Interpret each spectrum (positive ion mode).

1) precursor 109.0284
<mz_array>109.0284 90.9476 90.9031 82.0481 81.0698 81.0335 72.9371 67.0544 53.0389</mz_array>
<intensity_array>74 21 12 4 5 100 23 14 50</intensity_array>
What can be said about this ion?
Assigned ions: 81.0335 C5H5O+, 53.0389 C4H5+. The ion is C6H5O2+. RT = 2.3 min.
Chance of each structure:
  0.26 1,4-benzoquinone, O=C1C=CC(=O)C=C1 as [M+H]+
  0.16 1,2-Benzoquinone, O=C1C=CC=CC1=O as [M+H]+
  0.04 Pyrogallol, Oc1cccc(O)c1O as [M+H-H2O]+
  0.04 Hydroxyquinol, Oc1ccc(O)c(O)c1 as [M+H-H2O]+
  0.50 other

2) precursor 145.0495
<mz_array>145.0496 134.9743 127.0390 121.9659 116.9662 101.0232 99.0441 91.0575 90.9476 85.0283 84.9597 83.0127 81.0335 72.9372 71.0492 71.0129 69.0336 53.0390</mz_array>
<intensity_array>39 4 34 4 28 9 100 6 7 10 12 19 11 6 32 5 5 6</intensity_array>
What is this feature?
The ion is C6H9O4+. RT = 2.5 min

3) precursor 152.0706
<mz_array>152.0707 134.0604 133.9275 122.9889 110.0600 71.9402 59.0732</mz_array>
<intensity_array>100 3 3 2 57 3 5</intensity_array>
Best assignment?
Assigned ions: 134.0604 C8H8NO+, 110.0600 C6H8NO+. The ion is C8H10NO2+. RT = 2.6 min

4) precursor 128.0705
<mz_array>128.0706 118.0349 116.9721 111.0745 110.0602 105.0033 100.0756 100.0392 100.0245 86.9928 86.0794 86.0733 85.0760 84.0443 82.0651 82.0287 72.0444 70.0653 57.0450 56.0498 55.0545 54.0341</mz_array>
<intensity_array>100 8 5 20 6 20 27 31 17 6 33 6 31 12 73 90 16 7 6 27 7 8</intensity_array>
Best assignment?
The ion is C6H10NO2+. RT = 2.4 min

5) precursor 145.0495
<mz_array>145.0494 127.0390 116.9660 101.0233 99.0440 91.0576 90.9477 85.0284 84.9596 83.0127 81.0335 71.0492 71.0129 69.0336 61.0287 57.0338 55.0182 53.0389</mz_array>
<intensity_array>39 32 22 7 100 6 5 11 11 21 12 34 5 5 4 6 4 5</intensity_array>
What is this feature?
Main product ions: 127.0390 C6H7O3+, 99.0440 C5H7O2+, 71.0492 C4H7O+. The ion is C6H9O4+. RT = 2.4 min

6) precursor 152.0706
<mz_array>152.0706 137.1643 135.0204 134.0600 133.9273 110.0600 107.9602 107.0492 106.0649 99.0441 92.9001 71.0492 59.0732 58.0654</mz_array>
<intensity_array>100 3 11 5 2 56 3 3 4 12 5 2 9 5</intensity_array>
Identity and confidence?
C8H10NO2+; most likely C8H9NO2 as [M+H]+. No structure assigned. RT = 2.4 min.
Chance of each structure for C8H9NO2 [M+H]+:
  0.38 Acetaminophen, CC(=O)Nc1ccc(O)cc1
  0.04 1-(5-amino-2-hydroxyphenyl)ethanone, CC(=O)c1cc(N)ccc1O
  0.58 other

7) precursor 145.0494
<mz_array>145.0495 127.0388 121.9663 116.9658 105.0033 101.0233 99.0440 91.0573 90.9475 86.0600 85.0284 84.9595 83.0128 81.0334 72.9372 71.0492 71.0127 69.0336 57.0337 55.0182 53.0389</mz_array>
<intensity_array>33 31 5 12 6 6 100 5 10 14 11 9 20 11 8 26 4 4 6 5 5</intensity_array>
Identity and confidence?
Fragment formulas: 127.0388 C6H7O3+, 99.0440 C5H7O2+, 71.0492 C4H7O+. The ion is C6H9O4+. RT = 2.3 min

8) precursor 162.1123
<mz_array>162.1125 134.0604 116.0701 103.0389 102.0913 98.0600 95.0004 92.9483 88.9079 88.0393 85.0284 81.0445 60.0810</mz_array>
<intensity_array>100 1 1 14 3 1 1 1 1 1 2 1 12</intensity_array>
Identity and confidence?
Assigned ions: 116.0701 C5H10NO2+, 103.0389 C4H7O3+, 102.0913 C5H12NO+, 88.0393 C3H6NO2+, 85.0284 C4H5O2+, 60.0810 C3H10N+. The ion is C7H16NO3+. RT = 2.2 min

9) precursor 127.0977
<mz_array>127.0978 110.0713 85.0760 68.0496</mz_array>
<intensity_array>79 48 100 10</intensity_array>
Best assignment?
Main product ions: 110.0713 C5H8N3+, 85.0760 C4H9N2+, 68.0496 C4H6N+. C5H11N4+; most likely C5H10N4 as [M+H]+. No structure assigned. Class: Organonitrogen compounds. RT = 2.4 min.
Chance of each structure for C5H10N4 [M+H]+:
  0.49 2-(3-cyanopropyl)guanidine, N#CCCCN=C(N)N
  0.04 5,6-dihydro-1H-pyridazine-2-carboximidamide, N=C(N)N1C=CCCN1
  0.47 other

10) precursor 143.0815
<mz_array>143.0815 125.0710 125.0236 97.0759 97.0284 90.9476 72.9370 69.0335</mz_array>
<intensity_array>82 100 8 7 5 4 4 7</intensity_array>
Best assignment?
Fragments: 125.0710 C6H9N2O+, 97.0759 C5H9N2+, 69.0335 C4H5O+. C6H11N2O2+; most likely C6H10N2O2 as [M+H]+. No structure assigned. RT = 2.2 min.
Chance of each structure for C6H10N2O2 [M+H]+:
  0.10 [5-(hydrazinylmethyl)furan-2-yl]methanol, NNCc1ccc(CO)o1
  0.09 1-(1-methylimidazol-4-yl)ethane-1,2-diol, Cn1cnc(C(O)CO)c1
  0.81 other

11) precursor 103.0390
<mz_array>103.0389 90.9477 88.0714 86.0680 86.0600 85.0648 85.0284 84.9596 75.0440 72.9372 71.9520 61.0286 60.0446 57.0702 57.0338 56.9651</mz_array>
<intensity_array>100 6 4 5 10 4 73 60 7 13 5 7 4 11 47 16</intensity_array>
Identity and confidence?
Main product ions: 85.0284 C4H5O2+, 75.0440 C3H7O2+, 57.0338 C3H5O+. C4H7O3+; most likely C4H6O3 as [M+H]+. No structure assigned. RT = 2.6 min.
Chance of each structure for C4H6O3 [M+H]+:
  0.09 Acetoacetic acid, CC(=O)CC(=O)O
  0.06 O=C1CC(O)CO1
  0.05 3,4-dihydroxybut-3-en-2-one, CC(=O)C(O)=CO
  0.80 other

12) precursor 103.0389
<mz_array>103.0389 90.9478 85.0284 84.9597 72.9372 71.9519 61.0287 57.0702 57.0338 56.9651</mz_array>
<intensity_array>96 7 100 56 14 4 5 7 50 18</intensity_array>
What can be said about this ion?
Main product ions: 85.0284 C4H5O2+, 57.0338 C3H5O+. The ion is C4H7O3+. May be an in-source fragment. RT = 2.3 min

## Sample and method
Sample origin: Homo sapiens
Method: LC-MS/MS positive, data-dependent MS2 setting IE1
Material: plasma
Project: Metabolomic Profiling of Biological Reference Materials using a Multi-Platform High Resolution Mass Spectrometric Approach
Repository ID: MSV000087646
